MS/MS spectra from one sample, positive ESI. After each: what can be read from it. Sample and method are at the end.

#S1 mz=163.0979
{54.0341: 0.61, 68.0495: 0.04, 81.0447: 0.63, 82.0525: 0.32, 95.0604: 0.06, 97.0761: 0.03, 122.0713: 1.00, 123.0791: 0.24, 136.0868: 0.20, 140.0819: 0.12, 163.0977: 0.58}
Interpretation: Composition C8H11N4+; not identified further. Estimated probability 1.00. tR 9.1 min.
Assigned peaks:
- 54.0341 C3H4N+
- 81.0447 C4H5N2+ (loss of C4H6N2)
- 95.0604 C5H7N2+ (loss of C3H4N2)
- 122.0713 C6H8N3+ (loss of C2H3N)
- 123.0791 C6H9N3+•
- 136.0868 C7H10N3+ (loss of HCN)
- 163.0977 C8H11N4+ precursor

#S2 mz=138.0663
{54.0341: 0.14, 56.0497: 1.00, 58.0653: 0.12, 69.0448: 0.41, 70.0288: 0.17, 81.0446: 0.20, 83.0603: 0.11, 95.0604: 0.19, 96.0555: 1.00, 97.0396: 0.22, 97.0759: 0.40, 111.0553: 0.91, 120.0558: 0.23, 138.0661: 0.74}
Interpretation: Composition C6H8N3O+; not identified further. Estimated probability 1.00. tR 9.1 min.
Assigned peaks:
- 54.0341 C3H4N+ (loss of C3H4N2O)
- 56.0497 C3H6N+ (loss of C3H2N2O)
- 69.0448 C3H5N2+ (loss of C3H3NO)
- 70.0288 C3H4NO+ (loss of C3H4N2)
- 81.0446 C4H5N2+ (loss of C2H3NO)
- 83.0603 C4H7N2+ (loss of C2HNO)
- 95.0604 C5H7N2+ (loss of HNCO)
- 96.0555 C4H6N3+ (loss of C2H2O)
- 97.0396 C4H5N2O+ (loss of C2H3N)
- 111.0553 C5H7N2O+ (loss of HCN)
- 120.0558 C6H6N3+ (loss of H2O)
- 138.0661 C6H8N3O+ precursor

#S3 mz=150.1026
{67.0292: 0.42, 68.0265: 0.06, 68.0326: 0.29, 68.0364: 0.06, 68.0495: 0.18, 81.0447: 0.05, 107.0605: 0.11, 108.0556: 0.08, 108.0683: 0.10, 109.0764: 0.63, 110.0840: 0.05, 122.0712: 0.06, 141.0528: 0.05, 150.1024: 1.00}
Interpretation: Composition C8H12N3+; not identified further. Estimated probability 0.98. tR 9.1 min.
Assigned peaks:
- 67.0292 C3H3N2+ (loss of C5H9N)
- 68.0495 C4H6N+ (loss of C4H6N2)
- 81.0447 C4H5N2+ (loss of C4H7N)
- 107.0605 C6H7N2+ (loss of C2H5N)
- 108.0556 C5H6N3+ (loss of C3H6)
- 108.0683 C6H8N2+•
- 109.0764 C6H9N2+ (loss of C2H3N)
- 122.0712 C6H8N3+ (loss of C2H4)
- 150.1024 C8H12N3+ precursor

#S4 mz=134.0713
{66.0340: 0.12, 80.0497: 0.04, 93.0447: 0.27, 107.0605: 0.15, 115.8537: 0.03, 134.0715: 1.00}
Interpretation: Composition C7H8N3+; not identified further. Estimated probability 1.00. tR 9.1 min.
Assigned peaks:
- 66.0340 C4H4N+ (loss of C3H4N2)
- 80.0497 C5H6N+ (loss of C2H2N2)
- 93.0447 C5H5N2+ (loss of C2H3N)
- 107.0605 C6H7N2+ (loss of HCN)
- 134.0715 C7H8N3+ precursor

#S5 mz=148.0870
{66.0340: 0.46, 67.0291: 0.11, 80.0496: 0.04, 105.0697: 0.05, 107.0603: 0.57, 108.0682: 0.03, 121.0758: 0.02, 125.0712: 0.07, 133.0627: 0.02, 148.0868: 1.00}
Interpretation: Composition C8H10N3+; not identified further. Estimated probability 1.00. tR 9.1 min.
Assigned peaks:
- 66.0340 C4H4N+ (loss of C4H6N2)
- 67.0291 C3H3N2+ (loss of C5H7N)
- 80.0496 C5H6N+ (loss of C3H4N2)
- 107.0603 C6H7N2+ (loss of C2H3N)
- 148.0868 C8H10N3+ precursor

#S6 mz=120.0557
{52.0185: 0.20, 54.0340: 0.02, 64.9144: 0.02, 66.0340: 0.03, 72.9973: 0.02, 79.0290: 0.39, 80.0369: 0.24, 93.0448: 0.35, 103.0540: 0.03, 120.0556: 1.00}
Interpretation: Composition C6H6N3+; not identified further. Estimated probability 1.00. tR 9.1 min.
Assigned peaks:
- 52.0185 C3H2N+ (loss of C3H4N2)
- 54.0340 C3H4N+ (loss of C3H2N2)
- 66.0340 C4H4N+ (loss of C2H2N2)
- 79.0290 C4H3N2+ (loss of C2H3N)
- 80.0369 C4H4N2+•
- 93.0448 C5H5N2+ (loss of HCN)
- 120.0556 C6H6N3+ precursor

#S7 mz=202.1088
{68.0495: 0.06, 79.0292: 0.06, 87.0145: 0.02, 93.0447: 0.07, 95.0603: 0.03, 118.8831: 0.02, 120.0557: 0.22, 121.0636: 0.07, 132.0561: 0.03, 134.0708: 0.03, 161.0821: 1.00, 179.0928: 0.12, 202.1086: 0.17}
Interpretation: Composition C10H12N5+; not identified further. Estimated probability 0.99. tR 9.1 min.
Assigned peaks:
- 68.0495 C4H6N+
- 79.0292 C4H3N2+
- 93.0447 C5H5N2+
- 120.0557 C6H6N3+ (loss of C4H6N2)
- 161.0821 C8H9N4+ (loss of C2H3N)
- 202.1086 C10H12N5+ precursor

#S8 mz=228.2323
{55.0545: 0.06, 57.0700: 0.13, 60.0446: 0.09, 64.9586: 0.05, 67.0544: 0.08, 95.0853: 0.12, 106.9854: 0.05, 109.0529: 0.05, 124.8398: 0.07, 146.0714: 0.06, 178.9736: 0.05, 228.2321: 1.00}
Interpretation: Likely formula C14H29NO ([M+H]+, ion C14H30NO+). Estimated probability 0.95. tR 9.1 min.
Assigned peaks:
- 55.0545 C4H7+
- 57.0700 C4H9+
- 60.0446 C2H6NO+
- 67.0544 C5H7+
- 95.0853 C7H11+
- 228.2321 C14H30NO+ precursor
Ranked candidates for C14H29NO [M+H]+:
- Tetradecanamide, CCCCCCCCCCCCCC(N)=O, p=29%
- something else, p=71%

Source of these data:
Source: Mus musculus
MS platform: Q Exactive
Study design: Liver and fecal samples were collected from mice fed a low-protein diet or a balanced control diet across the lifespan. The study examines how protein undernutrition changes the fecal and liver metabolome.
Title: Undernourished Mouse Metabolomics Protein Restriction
